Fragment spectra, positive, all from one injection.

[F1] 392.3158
59.9238 ... 6%, 107.0491 ... 100% C7H7O+, 133.0644 ... 13% C9H9O+, 168.1019 ... 47% C9H14NO2+, 392.3177 ... 13% C24H42NO3+ precursor
Annotation?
C24H42NO3+; most likely C24H41NO3 as [M+H]+. No structure assigned. Class: Benzene and substituted derivatives. (p = 0.99). Elutes at 7.0 min.
Structure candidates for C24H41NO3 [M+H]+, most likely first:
- CCCCCCCCCCCCCCC(=O)NC(CO)Cc1ccc(O)cc1 (in silico) 16%
- something else 84%

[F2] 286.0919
57.0579 ... 6%, 71.0129 ... 42% C3H3O2+, 97.9026 ... 6%, 98.0235 ... 11% C4H4NO2+, 110.0600 ... 37% C6H8NO+, 111.0440 ... 32% C6H7O2+, 128.0706 ... 100% C6H10NO2+, 158.8810 ... 7%, 190.0484 ... 9%, 240.2258 ... 7%
Which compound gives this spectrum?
Composition C12H16NO7+; not identified further. (p = 1.00). Elutes at 2.9 min.

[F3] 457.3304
97.0650 ... 41%, 107.0856 ... 41% C8H11+, 119.0855 ... 52% C9H11+, 121.1013 ... 54% C9H13+, 133.1009 ... 45% C10H13+, 159.1164 ... 59% C12H15+, 161.1330 ... 46% C12H17+, 173.1327 ... 52% C13H17+, 439.3170 ... 42%, 457.3361 ... 100% C29H45O4+ precursor
Best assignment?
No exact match. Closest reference: 9-acetyl-17-hydroxy-10,14-dimethyl-20-oxahexacyclo[11.9.0.0<2,10>.0<4,9>.0<14, 19>.0<19,21>]docosane, CC(=O)C12CCCCC1CC1C3CC4OC45CC(O)CCC5(C)C3CCC12C ([M+H-H2O]+ 369.2788), shifted by +88.0524 (+C4H8O2). That gives C29H45O4+. The scaffold is a hypothesis. Elutes at 4.7 min.

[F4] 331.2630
81.0701 ... 12% C6H9+, 93.0698 ... 11% C7H9+, 95.0854 ... 16% C7H11+, 109.1009 ... 9% C8H13+, 119.0858 ... 9% C9H11+, 133.1008 ... 14% C10H13+, 135.1166 ... 12% C10H15+, 161.1335 ... 9%, 175.1481 ... 8% C13H19+, 331.2628 ... 100% C22H35O2+ precursor
Which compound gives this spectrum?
Composition C22H35O2+; not identified further. (p = 1.00). Elutes at 7.9 min.

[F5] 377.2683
107.0852 ... 8% C8H11+, 121.1008 ... 7% C9H13+, 133.1012 ... 9% C10H13+, 135.1167 ... 4% C10H15+, 145.1011 ... 7% C11H13+, 161.1324 ... 4% C12H17+, 189.1262 ... 4%, 311.2363 ... 7% C22H31O+, 323.2369 ... 12% C23H31O+, 377.2686 ... 100% C23H37O4+ precursor
Which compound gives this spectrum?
Composition C23H37O4+; not identified further. (p = 0.99). Elutes at 3.5 min.

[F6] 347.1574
54.8969 ... 4%, 84.0807 ... 7% C5H10N+, 123.0424 ... 11% C5H8NaO2+, 150.0771 ... 7%, 347.1576 ... 100% C16H24N2NaO5+ precursor
Annotation?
Composition C16H24N2NaO5+; not identified further. This ion alone may not settle the call. (p = 0.93). Elutes at 2.4 min.

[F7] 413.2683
95.0856 ... 13% C7H11+, 107.0860 ... 15% C8H11+, 118.0863 ... 13%, 147.1172 ... 24% C11H15+, 159.1177 ... 23% C12H15+, 161.1331 ... 25% C12H17+, 173.1331 ... 30% C13H17+, 255.2105 ... 100% C19H27+, 395.2584 ... 14% C26H35O3+, 413.2658 ... 49% C26H37O4+ precursor
What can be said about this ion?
Composition C26H37O4+; not identified further. Class: Steroids and steroid derivatives. (p = 0.97). Elutes at 4.9 min.

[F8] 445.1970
72.0810 ... 58% C4H10N+, 98.0600 ... 8% C5H8NO+, 115.0865 ... 18% C5H11N2O+, 181.0491 ... 7% C9H9O4+, 297.0755 ... 61% C17H13O5+, 314.0792 ... 6%, 357.0968 ... 100% C19H17O7+, 358.1001 ... 7%, 428.1687 ... 47% C23H26NO7+, 445.1954 ... 68% C23H29N2O7+ precursor
Best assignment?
Precursor ion composition C23H29N2O7+; no structure assigned. Elutes at 2.8 min.

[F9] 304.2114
81.0700 ... 5% C6H9+, 84.0810 ... 6% C5H10N+, 100.0759 ... 7% C5H10NO+, 112.0760 ... 19% C6H10NO+, 130.0861 ... 8% C6H12NO2+, 151.1118 ... 5% C10H15O+, 250.1797 ... 14% C15H24NO2+, 257.1794 ... 5%, 286.2012 ... 37% C15H28NO4+, 304.2114 ... 100% C15H30NO5+ precursor
What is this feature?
C15H30NO5+; most likely C15H29NO5 as [M+H]+. No structure assigned. (p = 0.96). Elutes at 2.7 min.

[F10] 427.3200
95.0854 ... 40% C7H11+, 107.0855 ... 52% C8H11+, 109.1012 ... 64% C8H13+, 133.1010 ... 40% C10H13+, 135.1168 ... 42% C10H15+, 149.0960 ... 100% C10H13O+, 149.1321 ... 34% C11H17+, 173.1323 ... 34% C13H17+, 217.1582 ... 31% C15H21O+, 427.3206 ... 39% C28H43O3+ precursor
Identity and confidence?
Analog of Enoxolone (CC1(C(=O)O)CCC2(C)CCC3(C)C(=C2C1)CC(=O)C1C2(C)CCC(O)C(C)(C)C2CCC13C); mass difference -44.0262, -C2H4O. That gives C28H42O3 ([M+H]+). The formula is firmer than the structure. Elutes at 5.3 min.

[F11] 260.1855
55.0548 ... 7% C4H7+, 86.0966 ... 11% C5H12N+, 100.1116 ... 7% C6H14N+, 101.0599 ... 10% C5H9O2+, 112.0756 ... 7% C6H10NO+, 160.0282 ... 6%, 182.1544 ... 9% C11H20NO+, 200.1641 ... 100% C11H22NO2+, 201.9873 ... 7%, 260.1849 ... 92% C13H26NO4+ precursor
Annotation?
Composition C13H26NO4+; not identified further. (p = 0.99). Elutes at 2.8 min.

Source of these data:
Organism or sample type: Rattus
Mass spectrometer: Q Exactive
Preparation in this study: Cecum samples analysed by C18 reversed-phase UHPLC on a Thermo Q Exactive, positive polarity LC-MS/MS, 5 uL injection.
Material: cecum
Method: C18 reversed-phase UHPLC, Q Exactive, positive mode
Dataset: SEED - Rat Cecum
